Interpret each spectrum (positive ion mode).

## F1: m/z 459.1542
strong (>30%): 130.0500 [C5H8NO3+] 330.1119 [C13H20N3O5S+]
medium (5-30%): 155.0160 [C7H7O2S+] 181.0608 [C8H9N2O3+] 184.0429 [C8H10NO2S+] 193.0318 [C10H9O2S+] 199.0716 [C8H11N2O4+] 210.0579 [C10H12NO2S+] 296.0587 [C13H14NO5S+] 313.0852 [C13H17N2O5S+] 384.1224 [C16H22N3O6S+ (loss of C2H5NO2)] 441.1441 [C18H25N4O7S+ (loss of H2O)] 459.1533 [C18H27N4O8S+ precursor]
weak (<5%): 129.0660 [C5H9N2O2+] 145.0610 [C5H9N2O3+] 167.0163 186.0581 256.0933 [C10H14N3O5+] 257.0771
Result: Ion C18H27N4O8S+, likely [M+H]+ of C18H26N4O8S; structure open. Estimated probability 1.00. RT = 115 s

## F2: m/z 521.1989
strong (>30%): 126.0552 [C6H8NO2+] 138.0552 [C7H8NO2+] 168.0656 [C8H10NO3+] 228.0868 [C10H14NO5+] 246.0973 [C10H16NO6+]
medium (5-30%): 108.0447 [C6H6NO+] 186.0766 [C8H12NO4+] 336.3551 336.3907
weak (<5%): 60.0452 82.8978 82.9025 98.0608 [C5H8NO+] 109.0290 137.1685 144.0664 [C6H10NO3+] 163.1999 210.0762 246.1226 273.1248 283.3324 329.1356 [C14H21N2O7+] 383.2486
Result: The ion is C21H33N2O13+. Estimated probability 0.98. RT = 127 s.
Ranked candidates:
  (DAG)(NAM)-None, CC(=O)NC1C(OC2C(CO)OC(O)C(NC(C)=O)C2OC(C)C(=O)O)OC(COC(C)=O)C(O)C1O as [M+H-H2O]+, p=0.27
  CC(=O)NC1C(OC2C3COC(O3)C(NC(C)=O)C2OC(C)C(=O)O)OC(COC(C)=O)C(O)C1O as [M+H]+ (in silico), p=0.09
  something else, p=0.64

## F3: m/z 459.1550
strong (>30%): 130.0500 [C5H8NO3+] 330.1119 [C13H20N3O5S+]
medium (5-30%): 129.0659 [C5H9N2O2+] 145.0609 [C5H9N2O3+] 151.0753 [C9H11O2+] 181.0608 [C8H9N2O3+] 184.0428 [C8H10NO2S+] 193.0320 [C10H9O2S+] 199.0714 [C8H11N2O4+] 210.0585 [C10H12NO2S+] 256.0925 [C10H14N3O5+] 296.0588 [C13H14NO5S+] 297.1446 [C14H21N2O5+] 313.0853 [C13H17N2O5S+] 384.1222 [C16H22N3O6S+ (loss of C2H5NO2)] 441.1439 [C18H25N4O7S+ (loss of H2O)] 459.1523 [C18H27N4O8S+ precursor]
weak (<5%): 121.0651 [C8H9O+] 152.0707 155.0162 [C7H7O2S+] 167.0160 186.0583 295.0739
Result: Ion C18H27N4O8S+, likely [M+H]+ of C18H26N4O8S; structure open. Likely class: Carboxylic acids and derivatives. Estimated probability 0.98. RT = 136 s

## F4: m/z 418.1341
strong (>30%): 108.0812 [C7H10N+] 152.0707 [C8H10NO2+] 170.0812 [C8H12NO3+] 400.1238 [C17H22NO10+ (loss of H2O)] 418.1343 [C17H24NO11+ precursor]
medium (5-30%): 106.0655 [C7H8N+] 124.0760 [C7H10NO+] 127.0392 [C6H7O3+] 134.0601 [C8H8NO+] 136.0758 [C8H10NO+] 332.1339 [C14H22NO8+ (loss of C3H2O3)] 338.1235 [C16H20NO7+ (loss of CH4O4)] 356.1342 [C16H22NO8+ (loss of CH2O3)] 374.1446 [C16H24NO9+ (loss of CO2)]
weak (<5%): 85.0289 109.0288 [C6H5O2+] 156.0767 187.0600 314.1234 [C14H20NO7+]
Result: The ion is C17H24NO11+. Likely class: Pyridines and derivatives. Estimated probability 1.00. RT = 136 s

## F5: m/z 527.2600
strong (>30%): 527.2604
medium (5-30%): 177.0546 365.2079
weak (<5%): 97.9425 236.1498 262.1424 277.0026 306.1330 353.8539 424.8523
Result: No confident match or formula. RT = 138 s

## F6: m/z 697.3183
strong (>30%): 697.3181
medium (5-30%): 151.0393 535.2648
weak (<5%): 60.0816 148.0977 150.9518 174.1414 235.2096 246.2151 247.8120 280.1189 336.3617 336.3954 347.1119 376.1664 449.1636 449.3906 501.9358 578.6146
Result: No annotation. RT = 138 s

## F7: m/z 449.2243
strong (>30%): 126.0551 [C6H8NO2+] 229.1180 [C10H17N2O4+] 246.1450 [C10H20N3O4+]
medium (5-30%): 84.0450 [C4H6NO+] 132.1020 166.0863 186.0763 [C8H12NO4+] 187.1076 [C8H15N2O3+] 200.1391 [C9H18N3O2+] 204.0868 [C8H14NO5+] 212.0916 228.1356
weak (<5%): 86.0973 87.0560 [C3H7N2O+] 125.9173 138.0549 [C7H8NO2+] 141.1026 260.3141 343.7992
Result: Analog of Aspartylglycosamine (CC(=O)NC1C(NC(=O)CC(N)C(=O)O)OC(CO)C(O)C1O); mass difference +113.0841, +C6H11NO. Formula C18H32N4O9, [M+H]+. Treat the relationship as a lead only. RT = 145 s

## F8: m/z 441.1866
strong (>30%): 138.0550 [C7H8NO2+] 166.0863 [C9H12NO2+] 168.0656 [C8H10NO3+] 186.0761 [C8H12NO4+] 276.1078 [C11H18NO7+]
medium (5-30%): 120.0810 [C8H10N+] 126.0551 [C6H8NO2+] 144.0656 [C6H10NO3+]
weak (<5%): 98.0605
Result: Ion C20H29N2O9+, likely [M+H]+ of C20H28N2O9; structure open. Estimated probability 1.00. RT = 152 s

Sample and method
Species named by the depositors: Viridiplantae
Acquired on: Orbitrap Fusion
Study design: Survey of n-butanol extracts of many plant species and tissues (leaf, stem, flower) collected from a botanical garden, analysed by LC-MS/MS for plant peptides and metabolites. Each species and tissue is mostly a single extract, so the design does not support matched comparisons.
Setting: botanical garden, adult live plants
Data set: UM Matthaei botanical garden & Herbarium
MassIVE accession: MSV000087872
